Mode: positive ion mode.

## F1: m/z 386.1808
15-100%: [182.1176 [C10H16NO2+] 245.1167 [C15H17O3+] 259.1332 [C16H19O3+] 273.1118 [C16H17O4+] 277.1435 [C16H21O4+] 287.1277 [C17H19O4+] 291.1228 [C16H19O5+] 305.1382 [C17H21O5+] 315.1226 [C18H19O5+] 315.1585 323.1122 [C16H19O7+] 323.1490 [C17H23O6+] 333.1330 [C18H21O6+] 333.1701 337.1282 [C17H21O7+] 351.1437 [C18H23O7+] 351.1808 369.1545 [C18H25O8+]]
Assignment: Ion formula C18H28NO8+; adduct and structure open. Estimated probability 1.00. Elutes at 5.2 min.

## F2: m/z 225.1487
15-100%: [85.0285 [C4H5O2+] 99.0441 [C5H7O2+] 123.0804 [C8H11O+] 123.1168 [C9H15+] 179.1067 [C11H15O2+] 207.1020 207.1380 [C13H19O2+] 225.1475 [C13H21O3+ precursor]]
0-15%: [107.0856 [C8H11+] 109.0648 [C7H9O+] 121.1013 [C9H13+] 123.0441 [C7H7O2+] 149.0964 [C10H13O+] 151.0755 [C9H11O2+] 161.0962 [C11H13O+] 165.0912 [C10H13O2+] 167.1067 [C10H15O2+] 183.1381 [C11H19O2+]]
Assignment: Ion formula C13H21O3+; adduct and structure open. Estimated probability 1.00. Elutes at 5.2 min.

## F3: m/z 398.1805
15-100%: [229.1221 [C15H17O2+] 271.1330 [C17H19O3+] 275.1274 [C16H19O4+] 285.1121 [C17H17O4+] 289.1436 [C17H21O4+] 299.1278 [C18H19O4+] 299.1631 303.1226 [C17H19O5+] 317.1383 [C18H21O5+] 321.1336 [C17H21O6+] 327.1556 335.1490 [C18H23O6+] 345.1331 [C19H21O6+] 345.1703 363.1437 [C19H23O7+] 363.1820 381.1538 [C19H25O8+] 398.1863]
Assignment: C19H28NO8+; most likely C19H24O8 as [M+NH4]+. No structure assigned. Estimated probability 0.98. Elutes at 5.3 min.

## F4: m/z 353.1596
15-100%: [157.1015 [C12H13+] 173.0963 [C12H13O+] 187.1117 [C13H15O+] 189.0910 [C12H13O2+] 201.0909 [C13H13O2+] 215.1068 [C14H15O2+] 229.1225 [C15H17O2+] 243.1386 [C16H19O2+] 257.1176 [C16H17O3+] 261.1492 [C16H21O3+] 271.1329 [C17H19O3+] 275.1248 289.1437 [C17H21O4+] 307.1541 [C17H23O5+] 317.1386 [C18H21O5+] 335.1120 335.1494 [C18H23O6+] 353.1587 [C18H25O7+ precursor]]
Assignment: C18H25O7+; most likely C18H24O7 as [M+H]+. No structure assigned. Estimated probability 0.84. Elutes at 5.3 min.

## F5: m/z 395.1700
15-100%: [173.0959 [C12H13O+] 225.1266 [C16H17O+] 243.1375 [C16H19O2+] 253.1218 [C17H17O2+] 257.1177 [C16H17O3+] 267.1378 [C18H19O2+] 271.1332 [C17H19O3+] 285.1489 [C18H21O3+] 303.1228 [C17H19O5+] 313.1433 [C19H21O4+] 317.1395 331.1542 [C19H23O5+] 335.1497 [C18H23O6+] 341.1378 [C20H21O5+] 349.1625 359.1491 [C20H23O6+] 377.1603 [C20H25O7+] 395.1699 [C20H27O8+ precursor]]
Assignment: Ion formula C20H27O8+; adduct and structure open. Class: Prenol lipids. Estimated probability 1.00. Elutes at 5.3 min.

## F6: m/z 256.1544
15-100%: [79.0544 [C6H7+] 96.0807 97.0648 [C6H9O+] 111.0440 [C6H7O2+] 114.0916 137.0960 [C9H13O+] 175.1115 [C12H15O+] 179.1066 [C11H15O2+] 193.1225 [C12H17O2+] 196.1330 [C11H18NO2+] 203.1066 [C13H15O2+] 221.1171 [C13H17O3+] 224.1282 [C12H18NO3+] 239.1279 [C13H19O4+] 256.1544 [C13H22NO4+ precursor]]
0-15%: [111.0805 [C7H11O+] 161.0963 [C11H13O+] 197.1169 [C11H17O3+]]
Assignment: Ion formula C13H22NO4+; adduct and structure open. Estimated probability 1.00. Elutes at 5.3 min.

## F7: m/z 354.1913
15-100%: [255.1382 [C17H19O2+] 259.1325 [C16H19O3+] 273.1488 [C17H21O3+] 275.1640 [C17H23O3+] 291.1230 [C16H19O5+] 301.1434 [C18H21O4+] 319.1172 319.1542 [C18H23O5+] 336.1462 337.1276 337.1648 [C18H25O6+]]
0-15%: [147.0809 [C10H11O+] 175.1123 [C12H15O+] 231.1380 [C15H19O2+] 273.1126 [C16H17O4+] 283.1330 [C18H19O3+] 291.1594 [C17H23O4+] 322.1293]
Assignment: C18H28NO6+; most likely C18H24O6 as [M+NH4]+. No structure assigned. Estimated probability 0.97. Elutes at 5.4 min.

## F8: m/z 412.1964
15-100%: [271.1329 [C17H19O3+] 285.1484 [C18H21O3+] 289.1429 [C17H21O4+] 299.1280 [C18H19O4+] 303.1597 [C18H23O4+] 313.1435 [C19H21O4+] 315.1577 317.1381 [C18H21O5+] 331.1172 [C18H19O6+] 331.1542 [C19H23O5+] 341.1387 [C20H21O5+] 349.1299 349.1645 [C19H25O6+] 359.1487 [C20H23O6+] 377.1211 377.1601 [C20H25O7+] 395.1314 395.1742]
Assignment: C20H30NO8+; most likely C20H26O8 as [M+NH4]+. No structure assigned. Estimated probability 0.96. Elutes at 5.4 min.

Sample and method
Source given for the study: environmental samples
MS platform: Q Exactive
Extract: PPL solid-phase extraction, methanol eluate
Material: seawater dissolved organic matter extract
Setting: dark incubation experiment
Dataset: Non-targeted Environmental Metabolomics of Marine DOM - EXPORTS 2018
